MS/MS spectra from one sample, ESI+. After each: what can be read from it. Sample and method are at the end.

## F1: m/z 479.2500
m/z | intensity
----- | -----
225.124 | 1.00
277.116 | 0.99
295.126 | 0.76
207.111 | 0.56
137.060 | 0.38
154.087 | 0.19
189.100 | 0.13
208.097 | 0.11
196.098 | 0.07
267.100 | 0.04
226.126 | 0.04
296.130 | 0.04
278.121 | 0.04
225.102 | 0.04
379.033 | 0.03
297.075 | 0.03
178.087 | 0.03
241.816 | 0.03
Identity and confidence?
Unknown. Retention time: 40 s.

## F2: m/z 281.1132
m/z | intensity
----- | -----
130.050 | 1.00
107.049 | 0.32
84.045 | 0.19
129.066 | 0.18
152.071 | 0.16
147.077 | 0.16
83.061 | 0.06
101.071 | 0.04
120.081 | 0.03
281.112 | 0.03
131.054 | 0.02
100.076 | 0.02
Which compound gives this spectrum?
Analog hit: Phenylacetylglutamine | NC(=O)CCC(NC(=O)Cc1ccccc1)C(=O)O | [M+H]+ | delta +15.9949 | +O. So [M+H]+ of C13H16N2O5. Probably an extra oxygen (hydroxylated or oxidized form); the site is not known. Retention time: 44 s.
Peaks:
281.112 precursor
152.071 C8H10NO2+
147.077 C5H11N2O3+
130.050 C5H8NO3+
129.066 C5H9N2O2+
107.049 C7H7O+
101.071 C4H9N2O+
100.076 C5H10NO+
84.045 C4H6NO+
83.061 C4H7N2+

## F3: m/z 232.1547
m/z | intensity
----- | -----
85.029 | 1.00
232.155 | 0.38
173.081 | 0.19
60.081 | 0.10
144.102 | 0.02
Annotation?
[M+H]+ of CAR 4:0, C11H21NO4 (rule-based lipid annotation). Retention time: 45 s.
Peaks:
232.155 precursor
173.081 C8H13O4+ loss of C3H9N
85.029 C4H5O2+
60.081 C3H10N+

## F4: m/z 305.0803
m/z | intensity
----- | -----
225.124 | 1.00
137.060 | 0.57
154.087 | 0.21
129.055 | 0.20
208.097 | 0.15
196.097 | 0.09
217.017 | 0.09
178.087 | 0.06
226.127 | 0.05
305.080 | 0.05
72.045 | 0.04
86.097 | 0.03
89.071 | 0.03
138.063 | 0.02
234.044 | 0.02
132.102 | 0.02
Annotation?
Ion C11H17N2O6S+, likely [M+H]+ of C11H16N2O6S; structure open. Likely class: Organic sulfuric acids and derivatives. Retention time: 46 s.
Peaks:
305.080 precursor
225.124 C11H17N2O3+ loss of SO3
217.017 C8H9O5S+ loss of C3H8N2O
208.097 C11H14NO3+ loss of H3NO3S
196.097 C10H14NO3+
178.087 C10H12NO2+
154.087 C8H12NO2+
137.060 C8H9O2+
129.055 C6H9O3+
72.045 C3H6NO+

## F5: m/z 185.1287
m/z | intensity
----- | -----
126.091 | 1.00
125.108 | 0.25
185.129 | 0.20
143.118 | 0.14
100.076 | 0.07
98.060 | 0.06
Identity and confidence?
Composition C9H17N2O2+; not identified further. Likely class: Pyrrolidines. Retention time: 47 s.
Peaks:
185.129 precursor
143.118 C7H15N2O+ loss of C2H2O
126.091 C7H12NO+ loss of C2H5NO
125.108 C7H13N2+ loss of C2H4O2
100.076 C5H10NO+ loss of C4H7NO
98.060 C5H8NO+ loss of C4H9NO

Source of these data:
Organism or sample type: Homo sapiens
Mass spectrometer: Q Exactive
Clinical group: healthy
Extract: methanol
Material: urine
Method: C18 positive ESI, Q Exactive
Title: Amerindians UrbanizationGradient
